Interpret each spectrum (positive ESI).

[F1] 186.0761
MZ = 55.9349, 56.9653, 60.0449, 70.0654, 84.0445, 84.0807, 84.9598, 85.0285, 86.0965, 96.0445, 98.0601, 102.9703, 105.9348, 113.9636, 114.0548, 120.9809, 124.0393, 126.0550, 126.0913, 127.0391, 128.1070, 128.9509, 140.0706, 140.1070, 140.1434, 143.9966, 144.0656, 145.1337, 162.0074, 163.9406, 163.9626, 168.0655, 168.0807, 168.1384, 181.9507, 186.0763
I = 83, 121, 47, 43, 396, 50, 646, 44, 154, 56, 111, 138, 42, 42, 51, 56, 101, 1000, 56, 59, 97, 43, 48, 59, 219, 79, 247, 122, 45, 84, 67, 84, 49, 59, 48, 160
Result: Composition C8H12NO4+; not identified further. Elutes at 1.8 min.
Possible structures for C8H13NO5 [M+H-H2O]+ (probability): CC(=O)NC1C2OCC(O2)C(O)C1O, p=17% | none of these, p=83%
Fragment ions: 186.0763 C8H12NO4+ (precursor) | 168.0655 C8H10NO3+ | 144.0656 C6H10NO3+ | 140.0706 C7H10NO2+ | 127.0391 C6H7O3+ | 126.0550 C6H8NO2+ | 124.0393 C6H6NO2+ | 114.0548 C5H8NO2+ | 98.0601 C5H8NO+ | 96.0445 C5H6NO+ | 86.0965 C5H12N+ | 85.0285 C4H5O2+ | 84.0807 C5H10N+ | 84.0445 C4H6NO+ | 70.0654 C4H8N+ | 60.0449 C2H6NO+

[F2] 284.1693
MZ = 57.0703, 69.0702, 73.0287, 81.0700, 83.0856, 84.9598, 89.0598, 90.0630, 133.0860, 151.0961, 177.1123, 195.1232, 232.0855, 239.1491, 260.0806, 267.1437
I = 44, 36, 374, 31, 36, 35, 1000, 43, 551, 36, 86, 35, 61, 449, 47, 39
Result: Likely formula C11H22O7 ([M+NH4]+, ion C11H26NO7+). Likely class: Carboxylic acids and derivatives. Elutes at 1.8 min.
Possible structures for C11H22O7 [M+NH4]+ (probability): O=COCCOCCOCCOCCOCCO (in silico), p=21% | none of these, p=79%
Fragment ions: 239.1491 C10H23O6+ | 177.1123 C8H17O4+ | 89.0598 C4H9O2+ | 73.0287 C3H5O2+ | 57.0703 C4H9+

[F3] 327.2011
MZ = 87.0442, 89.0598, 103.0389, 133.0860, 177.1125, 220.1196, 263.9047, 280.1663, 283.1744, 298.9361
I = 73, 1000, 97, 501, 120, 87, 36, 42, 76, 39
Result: [M+H]+ of C14H30O8: heptaethylene glycol, OCCOCCOCCOCCOCCOCCOCCO. Likely class: Organooxygen compounds. Elutes at 1.8 min.
Possible structures for C14H30O8 [M+H]+ (probability): heptaethylene glycol, OCCOCCOCCOCCOCCOCCOCCO, p=96% | none of these, p=4%
Fragment ions: 283.1744 C12H27O7+ | 177.1125 C8H17O4+ | 103.0389 C4H7O3+ | 89.0598 C4H9O2+ | 87.0442 C4H7O2+

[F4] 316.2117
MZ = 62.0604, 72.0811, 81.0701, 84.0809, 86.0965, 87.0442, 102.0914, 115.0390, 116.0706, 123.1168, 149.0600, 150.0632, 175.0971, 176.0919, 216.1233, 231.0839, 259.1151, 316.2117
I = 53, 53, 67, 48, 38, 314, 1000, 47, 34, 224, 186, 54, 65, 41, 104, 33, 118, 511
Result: Likely formula C16H29NO5 ([M+H]+, ion C16H30NO5+). Likely class: Fatty Acyls. Elutes at 1.9 min.
Possible structures for C16H29NO5 [M+H]+ (probability): COC(=O)CCC(=O)OCCN1C(C)(C)CC(O)CC1(C)C, p=10% | CC1(C)CC(OC(=O)CCCC(=O)O)CC(C)(C)N1CCO (in silico), p=4% | COC(=O)CCC(=O)OC1CC(C)(C)N(CCO)C(C)(C)C1 (in silico), p=4% | none of these, p=82%
Fragment ions: 316.2117 C16H30NO5+ (precursor) | 216.1233 C10H18NO4+ | 176.0919 C7H14NO4+ | 175.0971 C8H15O4+ | 149.0600 C9H9O2+ | 123.1168 C9H15+ | 115.0390 C5H7O3+ | 102.0914 C5H12NO+ | 87.0442 C4H7O2+ | 84.0809 C5H10N+ | 81.0701 C6H9+ | 72.0811 C4H10N+ | 62.0604 C2H8NO+

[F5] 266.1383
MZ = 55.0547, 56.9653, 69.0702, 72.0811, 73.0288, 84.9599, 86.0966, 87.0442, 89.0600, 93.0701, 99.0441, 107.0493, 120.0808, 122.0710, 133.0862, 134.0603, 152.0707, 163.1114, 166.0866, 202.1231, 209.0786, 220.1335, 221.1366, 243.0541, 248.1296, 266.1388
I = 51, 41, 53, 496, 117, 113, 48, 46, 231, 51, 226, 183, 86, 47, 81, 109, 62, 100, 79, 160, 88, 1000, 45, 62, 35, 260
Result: Composition C14H20NO4+; not identified further. Elutes at 2.0 min.
Fragment ions: 266.1388 C14H20NO4+ (precursor) | 220.1335 C13H18NO2+ | 202.1231 C13H16NO+ | 166.0866 C9H12NO2+ | 163.1114 C11H15O+ | 152.0707 C8H10NO2+ | 134.0603 C8H8NO+ | 120.0808 C8H10N+ | 107.0493 C7H7O+ | 99.0441 C5H7O2+ | 93.0701 C7H9+ | 87.0442 C4H7O2+ | 86.0966 C5H12N+ | 73.0288 C3H5O2+ | 72.0811 C4H10N+ | 69.0702 C5H9+ | 55.0547 C4H7+

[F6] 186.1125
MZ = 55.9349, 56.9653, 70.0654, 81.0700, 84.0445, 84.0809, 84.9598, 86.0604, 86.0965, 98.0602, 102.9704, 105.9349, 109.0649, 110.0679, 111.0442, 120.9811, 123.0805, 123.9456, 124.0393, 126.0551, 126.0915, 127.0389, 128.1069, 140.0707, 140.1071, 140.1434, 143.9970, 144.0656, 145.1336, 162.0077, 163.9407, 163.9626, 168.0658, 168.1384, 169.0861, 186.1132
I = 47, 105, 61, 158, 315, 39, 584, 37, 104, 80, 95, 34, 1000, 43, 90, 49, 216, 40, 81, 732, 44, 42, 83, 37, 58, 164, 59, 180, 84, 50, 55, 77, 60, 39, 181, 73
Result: Composition C9H16NO3+; not identified further. Elutes at 2.1 min.
Fragment ions: 186.1132 C9H16NO3+ (precursor) | 169.0861 C9H13O3+ | 144.0656 C6H10NO3+ | 140.1071 C8H14NO+ | 128.1069 C7H14NO+ | 127.0389 C6H7O3+ | 126.0915 C7H12NO+ | 126.0551 C6H8NO2+ | 124.0393 C6H6NO2+ | 123.0805 C8H11O+ | 111.0442 C6H7O2+ | 109.0649 C7H9O+ | 98.0602 C5H8NO+ | 86.0965 C5H12N+ | 84.0445 C4H6NO+ | 81.0700 C6H9+ | 70.0654 C4H8N+

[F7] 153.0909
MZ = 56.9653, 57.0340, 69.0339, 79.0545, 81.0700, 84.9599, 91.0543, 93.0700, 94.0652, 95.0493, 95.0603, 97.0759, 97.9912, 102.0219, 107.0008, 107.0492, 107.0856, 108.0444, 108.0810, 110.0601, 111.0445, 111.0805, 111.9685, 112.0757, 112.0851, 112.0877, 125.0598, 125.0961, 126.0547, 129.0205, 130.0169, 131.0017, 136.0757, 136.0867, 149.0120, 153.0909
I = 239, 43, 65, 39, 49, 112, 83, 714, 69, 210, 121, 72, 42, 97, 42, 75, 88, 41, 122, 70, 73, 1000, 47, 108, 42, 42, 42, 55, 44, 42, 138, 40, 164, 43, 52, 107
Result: Composition C9H13O2+; not identified further. Elutes at 2.1 min.
Fragment ions: 153.0909 C9H13O2+ (precursor) | 125.0961 C8H13O+ | 125.0598 C7H9O2+ | 111.0805 C7H11O+ | 111.0445 C6H7O2+ | 107.0856 C8H11+ | 107.0492 C7H7O+ | 95.0493 C6H7O+ | 93.0700 C7H9+ | 91.0543 C7H7+ | 81.0700 C6H9+ | 69.0339 C4H5O+ | 57.0340 C3H5O+

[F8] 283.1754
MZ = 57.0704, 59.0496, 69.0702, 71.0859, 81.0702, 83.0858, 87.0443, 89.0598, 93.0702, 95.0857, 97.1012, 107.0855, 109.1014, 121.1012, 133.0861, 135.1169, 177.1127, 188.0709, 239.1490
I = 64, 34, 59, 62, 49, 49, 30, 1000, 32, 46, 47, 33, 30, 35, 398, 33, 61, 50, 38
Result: [M+H]+ of C12H26O7. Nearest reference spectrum Hexaethylene glycol, OCCOCCOCCOCCOCCOCCO; the fit is partial, so an isomer is as likely. Class: Organic oxygen compounds / Organooxygen compounds. Elutes at 2.1 min.
Fragment ions: 239.1490 C10H23O6+ | 177.1127 C8H17O4+ | 89.0598 C4H9O2+ | 87.0443 C4H7O2+

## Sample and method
Species: Homo sapiens
Mass spectrometer: Q Exactive
Study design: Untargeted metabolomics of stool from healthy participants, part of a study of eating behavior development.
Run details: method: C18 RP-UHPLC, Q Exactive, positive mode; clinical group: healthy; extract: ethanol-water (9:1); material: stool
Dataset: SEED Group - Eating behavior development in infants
